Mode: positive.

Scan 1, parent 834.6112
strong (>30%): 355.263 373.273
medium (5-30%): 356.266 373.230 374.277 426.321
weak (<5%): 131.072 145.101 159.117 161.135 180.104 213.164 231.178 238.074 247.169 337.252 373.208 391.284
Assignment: Ion formula C48H84NO10+; adduct and structure open. Estimated probability 0.95. Observed at 4.5 min.
Peak formulas, by exact mass: 159.117 C12H15+; 247.169 C16H23O2+; 337.252 C24H33O+; 355.263 C24H35O2+; 373.273 C24H37O3+; 391.284 C24H39O4+; 426.321 C24H44NO5+

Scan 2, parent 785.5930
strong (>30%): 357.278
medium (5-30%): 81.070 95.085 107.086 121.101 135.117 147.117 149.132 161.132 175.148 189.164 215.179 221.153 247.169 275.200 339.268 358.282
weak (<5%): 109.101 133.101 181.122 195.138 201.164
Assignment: Ion formula C48H81O8+; adduct and structure open. Likely class: Steroids and steroid derivatives. Estimated probability 1.00. Observed at 4.5 min.
Peak formulas, by exact mass: 81.070 C6H9+; 95.085 C7H11+; 107.086 C8H11+; 109.101 C8H13+; 121.101 C9H13+; 133.101 C10H13+; 135.117 C10H15+; 147.117 C11H15+; 149.132 C11H17+; 161.132 C12H17+; 175.148 C13H19+; 181.122 C11H17O2+; 189.164 C14H21+; 195.138 C12H19O2+; 201.164 C15H21+; 215.179 C16H23+; 221.153 C14H21O2+; 247.169 C16H23O2+; 275.200 C18H27O2+; 339.268 C24H35O+; 357.278 C24H37O2+
Structure candidates for C24H40O4 [2M+H]+, most likely first: Hyodeoxycholic acid, CC(CCC(=O)O)C1CCC2C3CC(O)C4CC(O)CCC4(C)C3CCC12C 0.30; ChenoDeoxyCholic acid, CC(CCC(=O)O)C1CCC2C3C(O)CC4CC(O)CCC4(C)C3CCC12C 0.12; CC(CCC(=O)O)C1CCC2C3CCC4CC(O)CCC4(C)C3C(O)CC12C 0.04; none of these 0.54

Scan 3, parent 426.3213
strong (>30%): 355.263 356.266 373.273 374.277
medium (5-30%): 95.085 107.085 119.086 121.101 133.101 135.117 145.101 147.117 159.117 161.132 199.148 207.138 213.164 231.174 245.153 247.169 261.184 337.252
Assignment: cholic acid, C24H40O5, [M+NH4]+, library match (level 2). SMILES CC(CCC(=O)O)C1CCC2C3C(O)CC4CC(O)CCC4(C)C3CC(O)C12C. Observed at 4.6 min.
Peak formulas, by exact mass: 95.085 C7H11+; 107.085 C8H11+; 119.086 C9H11+; 121.101 C9H13+; 133.101 C10H13+; 135.117 C10H15+; 145.101 C11H13+; 147.117 C11H15+; 159.117 C12H15+; 161.132 C12H17+; 199.148 C15H19+; 213.164 C16H21+; 337.252 C24H33O+ (H11NO4 lost); 355.263 C24H35O2+ (H9NO3 lost); 373.273 C24H37O3+ (2 H2O + NH3 lost)

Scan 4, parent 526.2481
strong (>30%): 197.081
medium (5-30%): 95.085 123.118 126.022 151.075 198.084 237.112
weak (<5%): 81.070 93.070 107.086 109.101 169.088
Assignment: No confident match or formula. Observed at 4.6 min.

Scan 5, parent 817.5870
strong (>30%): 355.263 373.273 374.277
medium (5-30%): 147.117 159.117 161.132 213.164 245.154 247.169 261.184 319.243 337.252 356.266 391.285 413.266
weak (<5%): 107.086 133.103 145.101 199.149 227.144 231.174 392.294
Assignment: Ion formula C48H81O10+; adduct and structure open. Likely class: Steroids and steroid derivatives. Estimated probability 1.00. Observed at 4.6 min.
Peak formulas, by exact mass: 107.086 C8H11+; 145.101 C11H13+; 147.117 C11H15+; 159.117 C12H15+; 161.132 C12H17+; 213.164 C16H21+; 231.174 C16H23O+; 245.154 C16H21O2+; 247.169 C16H23O2+; 261.184 C17H25O2+; 319.243 C24H31+; 337.252 C24H33O+; 355.263 C24H35O2+; 373.273 C24H37O3+; 391.285 C24H39O4+; 413.266 C26H37O4+
Structure candidates for C24H40O5 [2M+H]+, most likely first: cholic acid, CC(CCC(=O)O)C1CCC2C3C(O)CC4CC(O)CCC4(C)C3CC(O)C12C 0.30; none of these 0.70

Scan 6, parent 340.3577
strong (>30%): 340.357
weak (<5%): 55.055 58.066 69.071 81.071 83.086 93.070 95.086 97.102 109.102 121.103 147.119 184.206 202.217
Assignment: Ion C22H46NO+, likely [M+H]+ of C22H45NO; structure open. Estimated probability 0.71. Observed at 4.7 min.
Peak formulas, by exact mass: 55.055 C4H7+; 58.066 C3H8N+; 69.071 C5H9+; 81.071 C6H9+; 83.086 C6H11+; 93.070 C7H9+; 95.086 C7H11+; 97.102 C7H13+; 109.102 C8H13+; 184.206 C12H26N+ (C10H20O lost); 202.217 C12H28NO+ (C10H18 lost); 340.357 C22H46NO+ (precursor)

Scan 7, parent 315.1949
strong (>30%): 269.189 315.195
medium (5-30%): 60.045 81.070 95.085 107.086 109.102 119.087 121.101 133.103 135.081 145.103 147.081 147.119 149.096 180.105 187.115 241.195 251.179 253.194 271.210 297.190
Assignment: Ion formula C20H27O3+; adduct and structure open. Estimated probability 1.00. Observed at 4.7 min.
Peak formulas, by exact mass: 81.070 C6H9+; 95.085 C7H11+; 107.086 C8H11+; 121.101 C9H13+ (C11H14O3 lost); 135.081 C9H11O+ (C11H16O2 lost); 147.081 C10H11O+ (C10H16O2 lost); 149.096 C10H13O+ (C10H14O2 lost); 241.195 C18H25+ (C2H2O3 lost); 251.179 C19H23+ (CH2O2 + H2O lost); 253.194 C19H25+ (CH2O3 lost); 269.189 C19H25O+ (CH2O2 lost); 315.195 C20H27O3+ (precursor)

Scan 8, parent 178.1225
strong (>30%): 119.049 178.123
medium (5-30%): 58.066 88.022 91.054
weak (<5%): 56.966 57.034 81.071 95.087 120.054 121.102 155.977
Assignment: Ion formula C11H16NO+; adduct and structure open. Estimated probability 1.00. Observed at 4.7 min.
Peak formulas, by exact mass: 57.034 C3H5O+ (C8H11N lost); 58.066 C3H8N+ (C8H8O lost); 91.054 C7H7+ (C4H9NO lost); 95.087 C7H11+ (C4H5NO lost); 119.049 C8H7O+ (C3H9N lost); 178.123 C11H16NO+ (precursor)
Structure candidates for C11H16NO [M]+, most likely first: (3-formylphenyl)methyl-trimethylazanium, C[N+](C)(C)Cc1cccc(C=O)c1 0.28; (2-formylphenyl)methyl-trimethylazanium, C[N+](C)(C)Cc1ccccc1C=O 0.27; trimethyl(phenacyl)azanium, C[N+](C)(C)CC(=O)c1ccccc1 0.16; (4-formylphenyl)methyl-trimethylazanium, C[N+](C)(C)Cc1ccc(C=O)cc1 0.04; none of these 0.25

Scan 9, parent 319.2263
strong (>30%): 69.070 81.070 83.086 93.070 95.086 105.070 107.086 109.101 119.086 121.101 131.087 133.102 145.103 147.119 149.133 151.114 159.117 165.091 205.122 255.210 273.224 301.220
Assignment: Not annotated. Observed at 4.7 min.

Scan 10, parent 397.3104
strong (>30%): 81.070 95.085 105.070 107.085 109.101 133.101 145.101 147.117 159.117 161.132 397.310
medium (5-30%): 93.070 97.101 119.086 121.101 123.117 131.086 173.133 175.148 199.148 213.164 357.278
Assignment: Ion formula C27H41O2+; adduct and structure open. Likely class: Steroids and steroid derivatives. Estimated probability 1.00. Observed at 4.7 min.
Peak formulas, by exact mass: 81.070 C6H9+; 93.070 C7H9+; 95.085 C7H11+; 97.101 C7H13+; 105.070 C8H9+; 107.085 C8H11+; 109.101 C8H13+; 119.086 C9H11+; 121.101 C9H13+; 123.117 C9H15+; 131.086 C10H11+; 133.101 C10H13+; 145.101 C11H13+; 147.117 C11H15+; 159.117 C12H15+; 161.132 C12H17+; 173.133 C13H17+; 175.148 C13H19+; 199.148 C15H19+ (C12H22O2 lost); 213.164 C16H21+ (C11H20O2 lost); 357.278 C24H37O2+ (C3H4 lost); 397.310 C27H41O2+ (precursor)

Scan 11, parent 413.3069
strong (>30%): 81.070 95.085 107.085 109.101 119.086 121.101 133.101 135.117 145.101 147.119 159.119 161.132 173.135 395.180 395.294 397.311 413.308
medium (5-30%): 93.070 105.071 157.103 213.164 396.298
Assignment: Ion formula C27H41O3+; adduct and structure open. Likely class: Steroids and steroid derivatives. Estimated probability 1.00. Observed at 4.7 min.
Peak formulas, by exact mass: 81.070 C6H9+; 93.070 C7H9+; 95.085 C7H11+; 105.071 C8H9+; 107.085 C8H11+; 109.101 C8H13+; 119.086 C9H11+; 121.101 C9H13+; 133.101 C10H13+; 135.117 C10H15+; 145.101 C11H13+; 161.132 C12H17+; 213.164 C16H21+; 395.294 C27H39O2+ (H2O lost); 413.308 C27H41O3+ (precursor)

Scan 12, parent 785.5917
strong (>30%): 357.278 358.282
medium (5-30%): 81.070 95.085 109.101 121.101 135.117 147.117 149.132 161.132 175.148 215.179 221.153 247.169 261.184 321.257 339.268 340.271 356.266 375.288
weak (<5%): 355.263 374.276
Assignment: Ion formula C48H81O8+; adduct and structure open. Likely class: Steroids and steroid derivatives. Estimated probability 1.00. Observed at 4.7 min.
Peak formulas, by exact mass: 81.070 C6H9+; 95.085 C7H11+; 109.101 C8H13+; 121.101 C9H13+; 135.117 C10H15+; 147.117 C11H15+; 149.132 C11H17+; 161.132 C12H17+; 175.148 C13H19+; 215.179 C16H23+; 221.153 C14H21O2+; 247.169 C16H23O2+; 261.184 C17H25O2+; 321.257 C24H33+; 339.268 C24H35O+; 355.263 C24H35O2+; 357.278 C24H37O2+; 375.288 C24H39O3+
Structure candidates for C24H40O4 [2M+H]+, most likely first: Deoxycholic acid, CC(CCC(=O)O)C1CCC2C3CCC4CC(O)CCC4(C)C3CC(O)C12C 0.30; ChenoDeoxyCholic acid, CC(CCC(=O)O)C1CCC2C3C(O)CC4CC(O)CCC4(C)C3CCC12C 0.13; Hyodeoxycholic acid, CC(CCC(=O)O)C1CCC2C3CC(O)C4CC(O)CCC4(C)C3CCC12C 0.05; CC(CCC(=O)O)C1CCC2C3CCC4CC(O)CCC4(C)C3C(O)CC12C 0.04; 1beta,3alpha-Dihydroxy-5beta-cholan-24-oic Acid, CC(CCC(=O)O)C1CCC2C3CCC4CC(O)CC(O)C4(C)C3CCC12C 0.03; none of these 0.45

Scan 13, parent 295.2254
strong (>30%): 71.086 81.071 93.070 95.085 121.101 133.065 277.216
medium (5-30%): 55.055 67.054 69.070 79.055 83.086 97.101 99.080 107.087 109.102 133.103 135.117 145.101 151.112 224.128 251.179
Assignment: Ion C18H31O3+, likely [M+H]+ of C18H30O3; structure open. Estimated probability 0.87. Observed at 4.8 min.
Peak formulas, by exact mass: 55.055 C4H7+; 67.054 C5H7+; 69.070 C5H9+; 71.086 C5H11+; 79.055 C6H7+; 81.071 C6H9+; 83.086 C6H11+; 93.070 C7H9+; 95.085 C7H11+; 97.101 C7H13+ (C11H18O3 lost); 99.080 C6H11O+ (C12H20O2 lost); 107.087 C8H11+ (C10H20O3 lost); 109.102 C8H13+ (C10H18O3 lost); 121.101 C9H13+ (C9H18O3 lost); 133.065 C9H9O+ (C9H22O2 lost); 135.117 C10H15+ (C8H16O3 lost); 145.101 C11H13+ (C7H18O3 lost); 151.112 C10H15O+ (C8H16O2 lost); 277.216 C18H29O2+ (H2O lost)

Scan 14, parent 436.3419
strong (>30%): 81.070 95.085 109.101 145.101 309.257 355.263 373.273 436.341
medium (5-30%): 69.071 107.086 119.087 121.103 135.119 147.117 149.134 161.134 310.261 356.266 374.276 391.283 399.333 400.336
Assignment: Ion formula C26H46NO4+; adduct and structure open. Likely class: Steroids and steroid derivatives. Estimated probability 0.91. Observed at 4.8 min.
Peak formulas, by exact mass: 69.071 C5H9+; 81.070 C6H9+; 95.085 C7H11+; 107.086 C8H11+; 109.101 C8H13+; 145.101 C11H13+; 147.117 C11H15+; 309.257 C23H33+ (C3H13NO4 lost); 355.263 C24H35O2+ (C2H11NO2 lost); 373.273 C24H37O3+ (C2H9NO lost); 391.283 C24H39O4+ (C2H7N lost); 436.341 C26H46NO4+ (precursor)

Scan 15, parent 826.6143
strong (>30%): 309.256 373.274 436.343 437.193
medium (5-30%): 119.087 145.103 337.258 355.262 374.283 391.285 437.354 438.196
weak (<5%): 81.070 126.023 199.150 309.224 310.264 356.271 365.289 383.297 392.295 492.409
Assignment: Unknown. Observed at 4.8 min.

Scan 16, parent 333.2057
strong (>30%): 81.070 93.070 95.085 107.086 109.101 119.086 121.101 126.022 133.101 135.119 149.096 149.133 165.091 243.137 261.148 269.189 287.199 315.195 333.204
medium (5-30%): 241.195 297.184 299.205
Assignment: Ion formula C20H29O4+; adduct and structure open. Estimated probability 1.00. Observed at 4.8 min.
Peak formulas, by exact mass: 81.070 C6H9+; 93.070 C7H9+; 95.085 C7H11+; 107.086 C8H11+; 109.101 C8H13+; 119.086 C9H11+; 121.101 C9H13+; 133.101 C10H13+; 149.096 C10H13O+ (C10H16O3 lost); 149.133 C11H17+ (C9H12O4 lost); 165.091 C10H13O2+ (C10H16O2 lost); 241.195 C18H25+ (C2H4O4 lost); 243.137 C16H19O2+ (C4H10O2 lost); 261.148 C16H21O3+ (C4H8O lost); 269.189 C19H25O+ (CH2O2 + H2O lost); 287.199 C19H27O2+ (CH2O2 lost); 297.184 C20H25O2+ (2 H2O lost); 315.195 C20H27O3+ (H2O lost); 333.204 C20H29O4+ (precursor)

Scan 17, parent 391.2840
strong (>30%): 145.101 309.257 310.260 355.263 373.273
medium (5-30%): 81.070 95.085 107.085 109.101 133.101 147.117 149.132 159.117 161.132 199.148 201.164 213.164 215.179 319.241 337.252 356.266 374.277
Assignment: C24H38O4, seen as [M+H]+. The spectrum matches 12-Ketolithocholic acid, CC(CCC(=O)O)C1CCC2C3CCC4CC(O)CCC4(C)C3CC(=O)C12C (MSI level 2). Possibly an in-source product of scan 14. Observed at 4.9 min.
Peak formulas, by exact mass: 81.070 C6H9+; 95.085 C7H11+; 107.085 C8H11+; 109.101 C8H13+; 133.101 C10H13+; 145.101 C11H13+; 147.117 C11H15+; 149.132 C11H17+; 159.117 C12H15+; 161.132 C12H17+; 199.148 C15H19+ (C9H20O4 lost); 201.164 C15H21+ (C9H18O4 lost); 213.164 C16H21+ (C8H18O4 lost); 215.179 C16H23+ (C8H16O4 lost); 309.257 C23H33+ (CH6O4 lost); 319.241 C24H31+ (H8O4 lost); 337.252 C24H33O+ (3 H2O lost); 355.263 C24H35O2+ (2 H2O lost); 373.273 C24H37O3+ (H2O lost)

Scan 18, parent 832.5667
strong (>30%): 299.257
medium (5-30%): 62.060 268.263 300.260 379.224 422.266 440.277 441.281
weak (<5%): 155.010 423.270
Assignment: Unknown. Observed at 5.0 min.

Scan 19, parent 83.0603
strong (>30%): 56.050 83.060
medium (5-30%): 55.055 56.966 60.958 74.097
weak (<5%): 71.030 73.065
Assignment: Ion C4H7N2+, likely [M+H]+ of C4H6N2; structure open. Estimated probability 0.93. Observed at 5.1 min.
Peak formulas, by exact mass: 56.050 C3H6N+ (HCN lost); 83.060 C4H7N2+ (precursor)
Structure candidates for C4H6N2 [M+H]+, most likely first: Fomepizole, Cc1cn[nH]c1 0.48; 4-methylimidazole, Cc1cnc[nH]1 0.06; none of these 0.46

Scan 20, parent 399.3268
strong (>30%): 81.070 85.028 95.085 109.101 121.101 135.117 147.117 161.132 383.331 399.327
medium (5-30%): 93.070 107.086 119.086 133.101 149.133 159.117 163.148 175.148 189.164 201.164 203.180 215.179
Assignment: Ion formula C27H43O2+; adduct and structure open. Likely class: Steroids and steroid derivatives. Estimated probability 0.99. Observed at 5.1 min.
Peak formulas, by exact mass: 81.070 C6H9+; 85.028 C4H5O2+; 93.070 C7H9+; 95.085 C7H11+; 107.086 C8H11+; 109.101 C8H13+; 119.086 C9H11+; 121.101 C9H13+; 133.101 C10H13+; 135.117 C10H15+; 147.117 C11H15+; 149.133 C11H17+; 159.117 C12H15+; 161.132 C12H17+; 163.148 C12H19+; 175.148 C13H19+; 189.164 C14H21+; 201.164 C15H21+ (C12H22O2 lost); 203.180 C15H23+ (C12H20O2 lost); 215.179 C16H23+ (C11H20O2 lost); 399.327 C27H43O2+ (precursor)
Structure candidates, most likely first: 3-hydroxy-5-cholestenoic acid, CC(CCCC(C)C1CCC2C3CC=C4CC(O)CCC4(C)C3CCC12C)C(=O)O as [M+H-H2O]+ 0.10; 3beta,7beta-Dihydroxy-5beta-cholestan-26-oic acid, CC(CCCC(C)C1CCC2C3C(O)CC4CC(O)CCC4(C)C3CCC12C)C(=O)O as [M+H-2H2O]+ 0.03; none of these 0.87

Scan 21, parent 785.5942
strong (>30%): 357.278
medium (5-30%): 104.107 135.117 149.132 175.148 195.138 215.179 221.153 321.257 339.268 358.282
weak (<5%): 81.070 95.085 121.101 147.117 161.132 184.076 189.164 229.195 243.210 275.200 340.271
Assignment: Ion formula C48H81O8+; adduct and structure open. Likely class: Steroids and steroid derivatives. Estimated probability 1.00. Observed at 5.2 min.
Peak formulas, by exact mass: 81.070 C6H9+; 95.085 C7H11+; 135.117 C10H15+; 147.117 C11H15+; 149.132 C11H17+; 161.132 C12H17+; 175.148 C13H19+; 195.138 C12H19O2+; 215.179 C16H23+; 221.153 C14H21O2+; 321.257 C24H33+; 339.268 C24H35O+; 357.278 C24H37O2+
Structure candidates for C24H40O4 [2M+H]+, most likely first: Hyodeoxycholic acid, CC(CCC(=O)O)C1CCC2C3CC(O)C4CC(O)CCC4(C)C3CCC12C 0.30; ChenoDeoxyCholic acid, CC(CCC(=O)O)C1CCC2C3C(O)CC4CC(O)CCC4(C)C3CCC12C 0.12; CC(CCC(=O)O)C1CCC2C3CCC4CC(O)CCC4(C)C3C(O)CC12C 0.04; none of these 0.54

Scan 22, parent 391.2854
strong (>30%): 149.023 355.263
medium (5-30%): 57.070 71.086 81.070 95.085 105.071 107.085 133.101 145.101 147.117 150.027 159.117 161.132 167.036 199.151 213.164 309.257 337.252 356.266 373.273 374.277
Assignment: Ion formula C24H39O4+; adduct and structure open. Likely class: Steroids and steroid derivatives. Estimated probability 1.00. Observed at 5.2 min.
Peak formulas, by exact mass: 57.070 C4H9+; 71.086 C5H11+; 81.070 C6H9+; 95.085 C7H11+; 105.071 C8H9+; 107.085 C8H11+; 133.101 C10H13+; 145.101 C11H13+; 147.117 C11H15+; 149.023 C8H5O3+; 159.117 C12H15+; 161.132 C12H17+; 213.164 C16H21+ (C8H18O4 lost); 309.257 C23H33+ (CH6O4 lost); 337.252 C24H33O+ (3 H2O lost); 355.263 C24H35O2+ (2 H2O lost); 373.273 C24H37O3+ (H2O lost)

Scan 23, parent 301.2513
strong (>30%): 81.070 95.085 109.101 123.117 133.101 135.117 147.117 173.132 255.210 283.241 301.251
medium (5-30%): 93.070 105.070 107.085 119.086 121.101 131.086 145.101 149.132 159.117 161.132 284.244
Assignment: Ion formula C21H33O+; adduct and structure open. Estimated probability 1.00. Observed at 5.2 min.
Peak formulas, by exact mass: 81.070 C6H9+; 93.070 C7H9+; 95.085 C7H11+; 105.070 C8H9+ (C13H24O lost); 107.085 C8H11+ (C13H22O lost); 109.101 C8H13+ (C13H20O lost); 119.086 C9H11+ (C12H22O lost); 121.101 C9H13+ (C12H20O lost); 123.117 C9H15+ (C12H18O lost); 131.086 C10H11+ (C11H22O lost); 133.101 C10H13+ (C11H20O lost); 135.117 C10H15+ (C11H18O lost); 145.101 C11H13+ (C10H20O lost); 147.117 C11H15+ (C10H18O lost); 149.132 C11H17+ (C10H16O lost); 159.117 C12H15+ (C9H18O lost); 161.132 C12H17+ (C9H16O lost); 173.132 C13H17+ (C8H16O lost); 255.210 C19H27+ (C2H6O lost); 283.241 C21H31+ (H2O lost); 301.251 C21H33O+ (precursor)

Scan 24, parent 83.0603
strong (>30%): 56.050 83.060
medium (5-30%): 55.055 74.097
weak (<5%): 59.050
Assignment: Ion C4H7N2+, likely [M+H]+ of C4H6N2; structure open. Estimated probability 0.95. Observed at 5.3 min.
Peak formulas, by exact mass: 56.050 C3H6N+ (HCN lost); 83.060 C4H7N2+ (precursor)
Structure candidates for C4H6N2 [M+H]+, most likely first: Fomepizole, Cc1cn[nH]c1 0.48; 4-methylimidazole, Cc1cnc[nH]1 0.06; none of these 0.46

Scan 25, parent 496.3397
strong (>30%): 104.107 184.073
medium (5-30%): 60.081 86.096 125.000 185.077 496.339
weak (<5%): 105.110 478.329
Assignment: Lipid: LPC 16:0 (C24H50NO7P, [M+H]+). Observed at 5.3 min.
Peak formulas, by exact mass: 60.081 C3H10N+; 86.096 C5H12N+; 104.107 C5H14NO+; 125.000 C2H6O4P+; 184.073 C5H15NO4P+; 478.329 C24H49NO6P+ (H2O lost); 496.339 C24H51NO7P+ (precursor)

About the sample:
Species: Mus musculus
MS platform: Q-Exactive
Preparation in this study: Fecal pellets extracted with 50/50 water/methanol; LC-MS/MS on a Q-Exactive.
Run details: latitude and longitude as deposited: 32.84 N, 117.26 W; material: feces; medium: high-fat diet; genotype: LDLR knockout; cage: 3; setting: On counter; time: collection 6; dose: 8 weeks; treatment: room air control; extract: 50/50 water/methanol
Dataset: Mouse Fecal Metabolites
